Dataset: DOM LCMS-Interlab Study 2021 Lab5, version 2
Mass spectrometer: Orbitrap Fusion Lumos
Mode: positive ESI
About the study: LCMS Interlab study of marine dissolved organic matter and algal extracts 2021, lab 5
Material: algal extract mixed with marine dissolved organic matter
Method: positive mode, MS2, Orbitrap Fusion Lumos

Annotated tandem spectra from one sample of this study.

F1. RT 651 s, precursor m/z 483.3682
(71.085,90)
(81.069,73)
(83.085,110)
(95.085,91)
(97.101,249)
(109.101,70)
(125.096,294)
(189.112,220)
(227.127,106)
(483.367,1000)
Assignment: Formula only (level 4): ion C28H51O6+; adduct uncertain.
Peaks:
- 71.085: C5H11+
- 81.069: C6H9+
- 83.085: C6H11+
- 95.085: C7H11+
- 97.101: C7H13+
- 109.101: C8H13+
- 125.096: C8H13O+
- 189.112: C9H17O4+
- 227.127: C12H19O4+
- 483.367: C28H51O6+ (precursor)

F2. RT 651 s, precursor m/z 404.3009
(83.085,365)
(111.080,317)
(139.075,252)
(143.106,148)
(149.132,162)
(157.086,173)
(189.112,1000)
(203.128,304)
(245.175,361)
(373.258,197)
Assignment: C21H42NO6+; most likely C21H38O6 as [M+NH4]+. No structure assigned.
Peaks:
- 83.085: C6H11+
- 111.080: C7H11O+
- 139.075: C8H11O2+
- 143.106: C8H15O2+
- 149.132: C11H17+
- 157.086: C8H13O3+
- 189.112: C9H17O4+
- 203.128: C10H19O4+
- 245.175: C13H25O4+
- 373.258: C20H37O6+ (loss of CH5N)

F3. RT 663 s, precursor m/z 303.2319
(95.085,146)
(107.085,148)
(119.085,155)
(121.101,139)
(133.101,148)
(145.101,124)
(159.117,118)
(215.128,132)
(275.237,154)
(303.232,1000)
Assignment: The ion is C20H31O2+.
Peaks:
- 95.085: C7H11+
- 107.085: C8H11+
- 119.085: C9H11+
- 121.101: C9H13+
- 133.101: C10H13+
- 145.101: C11H13+
- 159.117: C12H15+
- 275.237: C19H31O+ (loss of CO)
- 303.232: C20H31O2+ (precursor)

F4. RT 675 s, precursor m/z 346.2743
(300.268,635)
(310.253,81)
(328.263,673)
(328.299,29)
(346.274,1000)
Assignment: The ion is C22H36NO2+.
Peaks:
- 300.268: C21H34N+ (loss of CH2O2)
- 310.253: C22H32N+ (loss of 2 H2O)
- 328.263: C22H34NO+ (loss of H2O)
- 346.274: C22H36NO2+ (precursor)

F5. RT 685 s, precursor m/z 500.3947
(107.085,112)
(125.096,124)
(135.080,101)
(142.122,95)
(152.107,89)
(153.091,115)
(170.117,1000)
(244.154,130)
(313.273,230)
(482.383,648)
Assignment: C28H54NO6+; most likely C28H53NO6 as [M+H]+. No structure assigned.
Peaks:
- 107.085: C8H11+
- 125.096: C8H13O+
- 135.080: C9H11O+
- 142.122: C8H16NO+
- 152.107: C9H14NO+
- 153.091: C9H13O2+
- 170.117: C9H16NO2+
- 244.154: C12H22NO4+
- 313.273: C19H37O3+
- 482.383: C28H52NO5+ (loss of H2O)

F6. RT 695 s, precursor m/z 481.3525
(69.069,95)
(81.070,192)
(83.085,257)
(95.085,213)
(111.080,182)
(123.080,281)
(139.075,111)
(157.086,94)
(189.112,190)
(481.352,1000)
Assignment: Tentative composition C28H49O6+.
Peaks:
- 69.069: C5H9+
- 81.070: C6H9+
- 83.085: C6H11+
- 95.085: C7H11+
- 111.080: C7H11O+
- 123.080: C8H11O+
- 139.075: C8H11O2+
- 157.086: C8H13O3+
- 189.112: C9H17O4+
- 481.352: C28H49O6+ (precursor)

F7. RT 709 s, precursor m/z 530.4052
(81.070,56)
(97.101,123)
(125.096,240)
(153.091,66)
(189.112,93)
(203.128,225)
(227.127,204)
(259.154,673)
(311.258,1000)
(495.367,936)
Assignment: C29H56NO7+; most likely C29H52O7 as [M+NH4]+. No structure assigned.
Peaks:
- 81.070: C6H9+
- 97.101: C7H13+
- 125.096: C8H13O+
- 153.091: C9H13O2+
- 189.112: C9H17O4+
- 203.128: C10H19O4+
- 227.127: C12H19O4+
- 259.154: C13H23O5+
- 311.258: C19H35O3+
- 495.367: C29H51O6+ (loss of H2O + NH3)

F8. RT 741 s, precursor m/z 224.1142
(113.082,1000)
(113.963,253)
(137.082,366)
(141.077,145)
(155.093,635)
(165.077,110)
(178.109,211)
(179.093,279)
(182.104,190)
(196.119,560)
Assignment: The ion is C9H14N5O2+.
Peaks:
- 113.082: C4H9N4+
- 137.082: C6H9N4+ (loss of C3H5NO2)
- 141.077: C5H9N4O+ (loss of C4H5NO)
- 155.093: C6H11N4O+ (loss of C3H3NO)
- 165.077: C7H9N4O+ (loss of C2H5NO)
- 178.109: C8H12N5+ (loss of CH2O2)
- 179.093: C8H11N4O+ (loss of CH3NO)
- 182.104: C7H12N5O+ (loss of C2H2O)
- 196.119: C8H14N5O+ (loss of CO)

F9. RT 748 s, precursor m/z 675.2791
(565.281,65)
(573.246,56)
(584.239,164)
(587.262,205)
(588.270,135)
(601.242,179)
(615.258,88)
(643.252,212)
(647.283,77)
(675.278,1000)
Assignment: C37H40N4NaO7+; most likely C37H40N4O7 as [M+Na]+. No structure assigned.
Peaks:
- 565.281: C34H37N4O4+
- 573.246: C33H34N4NaO4+
- 587.262: C34H36N4NaO4+ (loss of C3H4O3)
- 615.258: C35H36N4NaO5+ (loss of C2H4O2)
- 643.252: C36H36N4NaO6+ (loss of CH4O)
- 647.283: C36H40N4NaO6+ (loss of CO)
- 675.278: C37H40N4NaO7+ (precursor)
Ranked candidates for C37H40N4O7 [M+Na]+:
- C=Cc1c(C)c2cc3nc(c4c5nc(cc6[nH]c(cc1[nH]2)c(C)c6CC)C(C)=C5C(=O)OC4(OC)C(=O)OC)C(CCC(=O)OC)C3C: 16%
- C=Cc1c(C)c2cc3nc(c(C(=O)C(=O)OC)c4nc(cc5[nH]c(cc1[nH]2)c(C)c5CC)C(C)=C4C(=O)OC)C(CCC(=O)OC)C3C (in silico): 4%
- something else: 80%

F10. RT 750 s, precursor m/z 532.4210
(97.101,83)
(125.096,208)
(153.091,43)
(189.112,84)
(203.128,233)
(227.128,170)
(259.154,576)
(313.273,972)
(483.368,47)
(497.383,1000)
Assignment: C29H58NO7+; most likely C29H54O7 as [M+NH4]+. No structure assigned. Class: Glycerolipids.
Peaks:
- 97.101: C7H13+
- 125.096: C8H13O+
- 153.091: C9H13O2+
- 189.112: C9H17O4+
- 203.128: C10H19O4+
- 227.128: C12H19O4+
- 259.154: C13H23O5+
- 313.273: C19H37O3+
- 483.368: C28H51O6+ (loss of CH7NO)
- 497.383: C29H53O6+ (loss of H2O + NH3)
Ranked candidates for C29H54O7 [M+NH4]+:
- CCCCCCCCCCCCCCCC(=O)OCC(CO)OC(=O)CCCCCCCC(=O)OC (in silico): 5%
- CCCCCCCCCCCCCCCC(=O)OC(CO)COC(=O)CCCCCCCC(=O)OC (in silico): 5%
- something else: 90%
